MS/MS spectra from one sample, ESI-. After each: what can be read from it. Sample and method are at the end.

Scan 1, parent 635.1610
peaks = {59.012: 8, 151.003: 6, 165.019: (7, "C8H5O4-"), 227.034: 4, 255.030: 6, 256.036: 5, 257.046: (5, "C14H9O5-"), 283.026: 5, 284.032: (58, "C15H8O6-•"), 285.040: (100, "C15H9O6-"), 286.044: 7, 575.141: (15, "C27H27O14- loss of C2H4O2"), 593.150: (14, "C27H29O15- loss of C2H2O"), 635.159: (50, "precursor")}
Call: The ion is C29H31O16-. Likely class: Flavonoids. CE 27.5.

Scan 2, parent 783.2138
peaks = {59.012: 4, 108.021: 3, 133.028: 5, 137.023: 5, 151.003: 4, 284.033: (25, "C15H8O6-•"), 285.040: (100, "C15H9O6-"), 286.044: 6, 315.072: 3, 489.104: (21, "C23H21O12-"), 677.221: 3, 679.202: (5, "C35H35O14-"), 739.224: (31, "C37H39O16- loss of CO2"), 740.228: 6}
Call: Ion C38H39O18-, likely [M-H]- of C38H40O18; structure open. Likely class: Flavonoids. CE 27.5.

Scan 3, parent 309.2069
peaks = {59.012: 21, 111.080: 21, 151.039: 12, 151.076: (23, "C9H11O2-"), 152.083: 21, 171.102: (9, "C9H15O3-"), 183.139: (21, "C11H19O2-"), 197.117: 36, 209.154: (36, "C13H21O2-"), 211.133: (12, "C12H19O3- loss of C6H10O"), 247.206: (9, "C17H27O- loss of CH2O3"), 265.181: (10, "C16H25O3- loss of C2H4O"), 291.196: (84, "C18H27O3- loss of H2O"), 309.207: (100, "precursor")}
Call: The ion is C18H29O4-. CE 27.5.

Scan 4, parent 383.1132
peaks = {160.016: 4, 188.011: 27, 189.017: 4, 197.118: 7, 253.050: (5, "C15H9O4-"), 269.045: 5, 291.196: 5, 297.040: (25, "C16H9O6- loss of C5H10O"), 298.047: 15, 309.207: 9, 325.035: (9, "C17H9O7- loss of C4H10"), 368.090: (71, "C20H16O7-•"), 369.093: 8, 383.113: (100, "precursor")}
Call: Ion C21H19O7-, likely [M-H]- of C21H20O7; structure open. CE 27.5.
Chance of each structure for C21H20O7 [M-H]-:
Uralenol-3-methylether, COc1c(-c2cc(O)c(O)c(CC=C(C)C)c2)oc2cc(O)cc(O)c2c1=O: 0.10
Uralene, COc1c(-c2cc(O)c(O)cc2CC=C(C)C)oc2ccc(O)c(O)c2c1=O: 0.08
COc1cc(-c2oc3c(CC=C(C)C)c(O)cc(O)c3c(=O)c2O)ccc1O: 0.05
not listed: 0.77

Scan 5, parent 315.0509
peaks = {109.028: 10, 148.015: 11, 153.018: 8, 163.003: 8, 190.998: 21, 199.039: (5, "C12H7O3-"), 227.035: (7, "C13H7O4- loss of C3H4O3"), 255.029: 7, 256.037: (13, "C14H8O5-•"), 271.025: 7, 299.020: 13, 300.027: (59, "C15H8O7-•"), 301.030: 4, 315.050: (100, "precursor")}
Call: The ion is C16H11O7-. Likely class: Flavonoids. CE 27.5.

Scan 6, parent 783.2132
peaks = {59.012: 9, 61.987: 7, 71.012: 7, 75.007: 12, 96.959: 5, 133.028: 6, 137.023: 9, 209.118: (6, "C12H17O3-"), 284.032: (26, "C15H8O6-•"), 285.040: (100, "C15H9O6-"), 286.044: 6, 315.073: (6, "C13H15O9-"), 489.104: (21, "C23H21O12-"), 739.223: (29, "C37H39O16- loss of CO2")}
Call: Ion C38H39O18-, likely [M-H]- of C38H40O18; structure open. Likely class: Flavonoids. CE 27.5.

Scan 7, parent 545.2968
peaks = {59.013: 10, 71.013: 8, 89.023: 5, 101.023: 7, 165.128: 4, 211.134: 4, 221.154: 3, 247.206: 3, 253.093: (19, "C9H17O8-"), 291.197: (35, "C18H27O3-"), 292.200: 4, 309.207: (100, "C18H29O4-"), 310.211: 9, 545.296: (11, "precursor")}
Call: Ion C27H45O11-, likely [M-H]- of C27H46O11; structure open. CE 27.5.

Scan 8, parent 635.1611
peaks = {63.023: 2, 107.013: 3, 133.028: 6, 149.024: 2, 151.003: 6, 175.039: 3, 199.039: 3, 255.030: 2, 256.037: 5, 284.033: (81, "C15H8O6-•"), 285.040: (100, "C15H9O6-"), 286.044: 7, 489.103: 2, 635.161: (82, "precursor")}
Call: Ion C29H31O16-, likely [M-H]- of C29H32O16; structure open. Likely class: Flavonoids. CE 27.5.
Chance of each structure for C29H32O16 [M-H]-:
CC(=O)OCC1OC(Oc2cc(O)c3c(=O)cc(-c4ccc(O)c(O)c4)oc3c2)C(OC2OC(C)C(O)C(O)C2O)C(O)C1O (in silico): 0.11
not listed: 0.89

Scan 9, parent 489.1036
peaks = {59.012: 9, 107.013: 3, 133.028: 5, 151.003: 5, 199.039: 2, 227.034: 2, 256.037: 5, 284.033: (87, "C15H8O6-•"), 285.040: (100, "C15H9O6-"), 286.044: 7, 327.051: 3, 429.082: (18, "C21H17O10- loss of C2H4O2"), 447.093: 2, 489.103: (97, "precursor")}
Call: The ion is C23H21O12-. Likely class: Flavonoids. CE 27.5.

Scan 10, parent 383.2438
peaks = {59.013: 8, 71.012: 3, 89.023: 3, 165.128: 3, 181.122: 3, 197.118: 3, 211.133: 3, 221.154: 3, 247.207: (4, "C17H27O-"), 273.186: 3, 291.197: (40, "C18H27O3- loss of C3H8O3"), 309.207: (100, "C18H29O4- loss of C3H6O2"), 310.211: 8, 383.243: (5, "precursor")}
Call: The ion is C21H35O6-. Likely class: Fatty Acyls. CE 27.5.

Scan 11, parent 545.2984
peaks = {59.013: 9, 71.013: 7, 89.023: 6, 101.023: 8, 113.023: 3, 165.128: 4, 197.118: (5, "C11H17O3-"), 211.134: 4, 253.093: (25, "C9H17O8-"), 291.197: (37, "C18H27O3-"), 292.200: 3, 309.207: (100, "C18H29O4-"), 310.211: 9, 545.296: (9, "precursor")}
Call: The ion is C27H45O11-. CE 27.5.

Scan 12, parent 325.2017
peaks = {59.013: 8, 95.049: 9, 127.075: 16, 171.102: 12, 185.117: 21, 197.118: (23, "C11H17O3-"), 201.112: 7, 209.118: (66, "C12H17O3-"), 227.128: (18, "C12H19O4- loss of C6H10O"), 229.144: 8, 238.120: 8, 289.180: (15, "C18H25O3- loss of 2 H2O"), 307.191: (100, "C18H27O4- loss of H2O"), 325.202: (45, "precursor")}
Call: Ion C18H29O5-, likely [M-H]- of C18H30O5; structure open. CE 27.5.

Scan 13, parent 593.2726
peaks = {59.012: 2, 78.958: 88, 96.968: 18, 152.995: 73, 209.118: 3, 223.000: 3, 241.011: (38, "C6H10O8P-"), 277.217: (61, "C18H29O2-"), 278.221: 5, 284.032: 2, 285.040: (13, "C15H9O6-"), 315.048: (11, "C9H16O10P-"), 413.210: (7, "C21H34O6P-"), 593.272: (100, "precursor")}
Call: Fragments are those of a lysophosphatidylinositol. Mass fits LPI 18:3, C27H47O12P, as [M-H]-. CE 27.5.

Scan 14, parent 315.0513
peaks = {65.002: 10, 108.020: 8, 165.018: (13, "C8H5O4-"), 227.035: (9, "C13H7O4- loss of C3H4O3"), 255.030: 14, 256.037: (10, "C14H8O5-•"), 271.024: 10, 272.033: (11, "C14H8O6-•"), 283.025: 9, 284.033: (44, "C15H8O6-•"), 285.040: (22, "C15H9O6- loss of CH2O"), 300.028: (60, "C15H8O7-•"), 300.062: 10, 315.051: (100, "precursor")}
Call: The ion is C16H11O7-. CE 27.5.

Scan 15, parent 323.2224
peaks = {59.012: 38, 71.012: 5, 125.096: 7, 163.112: 5, 165.091: (4, "C10H13O2-"), 181.123: (4, "C11H17O2-"), 197.118: (9, "C11H17O3-"), 221.117: 5, 239.128: (4, "C13H19O4- loss of C6H12"), 291.196: (15, "C18H27O3- loss of CH4O"), 305.212: (70, "C19H29O3- loss of H2O"), 306.215: 4, 308.199: (7, "C18H28O4-•"), 323.223: (100, "precursor")}
Call: Ion C19H31O4-, likely [M-H]- of C19H32O4; structure open. CE 27.5.

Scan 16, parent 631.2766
peaks = {59.012: 25, 94.065: 15, 122.060: (18, "C5H6N4-•"), 174.055: (22, "C8H6N4O-•"), 185.117: 16, 241.133: 16, 243.150: (17, "C15H19N2O-"), 287.140: (29, "C16H19N2O3-"), 400.167: (14, "C24H22N3O3-"), 414.182: (15, "C25H24N3O3-"), 513.250: 15, 555.260: (25, "C32H35N4O5- loss of C2H4O3"), 599.251: (29, "C33H35N4O7- loss of CH4O"), 631.276: (100, "precursor")}
Call: Ion C34H39N4O8-, likely [M-H]- of C34H40N4O8; structure open. Likely class: Tetrapyrroles and derivatives. CE 27.5.
Chance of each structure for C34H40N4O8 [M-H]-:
C=CC1=C(C)C(Cc2[nH]c(C3c4[nH]c(CC5NC(=O)C(C)=C5CCO)c(C)c4C(=O)C3C(=O)OC)c(CCC(=O)O)c2C)NC1=O: 0.11
COC(=O)C1C(=O)c2c([nH]c(Cc3[nH]c(C=O)c(C)c3CCO)c2C)C1c1[nH]c(CC2NC(=O)C(C)=C2C)c(C)c1CCC(=O)O (in silico): 0.07
not listed: 0.82

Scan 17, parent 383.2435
peaks = {59.012: 20, 89.023: 7, 91.039: 17, 111.080: 42, 188.011: 21, 197.118: (90, "C11H17O3-"), 227.129: (10, "C12H19O4-"), 291.197: (55, "C18H27O3- loss of C3H8O3"), 297.040: 22, 298.047: 16, 309.207: (100, "C18H29O4- loss of C3H6O2"), 310.210: 8, 368.090: 56, 369.093: 7}
Call: The ion is C21H35O6-. CE 27.5.

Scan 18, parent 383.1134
peaks = {188.011: 14, 225.055: (4, "C14H9O3-"), 241.050: (8, "C14H9O4-"), 253.050: (6, "C15H9O4-"), 269.045: (9, "C15H9O5-"), 297.040: (20, "C16H9O6- loss of C5H10O"), 298.048: (81, "C16H10O6-•"), 299.052: 5, 312.063: 4, 313.071: (8, "C17H13O6- loss of C4H6O"), 344.053: 7, 350.079: 7, 368.090: (13, "C20H16O7-•"), 383.113: (100, "precursor")}
Call: Ion C21H19O7-, likely [M-H]- of C21H20O7; structure open. CE 27.5.

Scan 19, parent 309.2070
peaks = {59.012: 11, 71.049: 6, 97.028: 7, 121.101: 5, 171.102: 9, 185.118: (6, "C10H17O3-"), 195.138: 14, 211.133: 33, 221.154: 6, 223.170: (25, "C14H23O2- loss of C4H6O2"), 233.154: (12, "C15H21O2- loss of C3H8O2"), 251.165: (76, "C15H23O3- loss of C3H6O"), 291.197: (68, "C18H27O3- loss of H2O"), 309.207: (100, "precursor")}
Call: The ion is C18H29O4-. Likely class: Fatty Acyls. CE 27.5.

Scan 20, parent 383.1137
peaks = {148.016: 4, 188.011: 13, 225.055: (4, "C14H9O3-"), 241.050: (8, "C14H9O4-"), 253.051: (5, "C15H9O4-"), 269.045: (9, "C15H9O5-"), 297.040: (19, "C16H9O6- loss of C5H10O"), 298.048: (74, "C16H10O6-•"), 299.051: 5, 313.072: (9, "C17H13O6- loss of C4H6O"), 344.053: 6, 350.079: 6, 368.090: (12, "C20H16O7-•"), 383.114: (100, "precursor")}
Call: Ion C21H19O7-, likely [M-H]- of C21H20O7; structure open. CE 27.5.

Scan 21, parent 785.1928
peaks = {59.012: 5, 85.028: 7, 93.033: 5, 133.028: 10, 191.055: (68, "C7H11O6-"), 285.041: (13, "C15H9O6-"), 297.040: (18, "C16H9O6-"), 298.048: (15, "C16H10O6-•"), 299.057: (8, "C16H11O6-"), 327.051: (45, "C17H11O7-"), 337.093: (17, "C16H17O8-"), 357.061: (38, "C18H13O8-"), 447.093: (100, "C21H19O11-"), 448.098: 9}
Call: Ion C37H37O19-, likely [M-H]- of C37H38O19; structure open. Likely class: Flavonoids. CE 27.5.

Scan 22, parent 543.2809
peaks = {59.012: 17, 71.012: 12, 89.023: 11, 101.023: 12, 163.112: 8, 191.143: (10, "C13H19O-"), 209.118: (22, "C12H17O3-"), 237.113: (12, "C13H17O4-"), 245.191: (19, "C17H25O-"), 253.093: (43, "C9H17O8-"), 289.181: (98, "C18H25O3-"), 290.184: 10, 307.191: (100, "C18H27O4-"), 308.195: 10}
Call: The ion is C27H43O11-. CE 27.5.

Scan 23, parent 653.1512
peaks = {133.029: 6, 151.003: 4, 153.018: 7, 175.003: 5, 176.011: 7, 190.026: (10, "C10H6O4-•"), 191.034: (9, "C10H7O4-"), 205.050: (5, "C11H9O4-"), 284.033: (41, "C15H8O6-•"), 285.040: (100, "C15H9O6-"), 286.044: 6, 299.056: (20, "C16H11O6-"), 353.088: (14, "C16H17O9-"), 653.151: (65, "precursor")}
Call: Ion C32H29O15-, likely [M-H]- of C32H30O15; structure open. Likely class: Flavonoids. CE 27.5.
Chance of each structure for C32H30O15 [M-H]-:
COc1cc(C=CC(=O)OCC2OC(Oc3cc(O)c4c(=O)cc(-c5ccc(O)c(O)c5)oc4c3)C(O)C(O)C2O)cc(OC)c1O (in silico): 0.09
COc1cc(C=CC(=O)OC2C(Oc3cc(O)c4c(=O)cc(-c5ccc(O)c(O)c5)oc4c3)OC(CO)C(O)C2O)cc(OC)c1O (in silico): 0.04
not listed: 0.87

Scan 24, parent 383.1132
peaks = {59.012: 8, 188.011: 4, 201.019: 3, 297.039: 4, 298.048: 4, 309.040: (48, "C17H9O6- loss of C4H10O"), 310.044: 5, 323.093: (3, "C19H15O5- loss of C2H4O2"), 337.071: 3, 338.079: (9, "C19H14O6-•"), 351.087: (20, "C20H15O6- loss of CH4O"), 368.090: (45, "C20H16O7-•"), 369.094: 5, 383.113: (100, "precursor")}
Call: Ion C21H19O7-, likely [M-H]- of C21H20O7; structure open. Likely class: Isoflavonoids. CE 27.5.

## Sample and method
Source given for the study: Wisteria sinensis
MS platform: Q Exactive
Data set: Reference metabolome of Wisteria sinensis, several tissues, redundant spectra removed
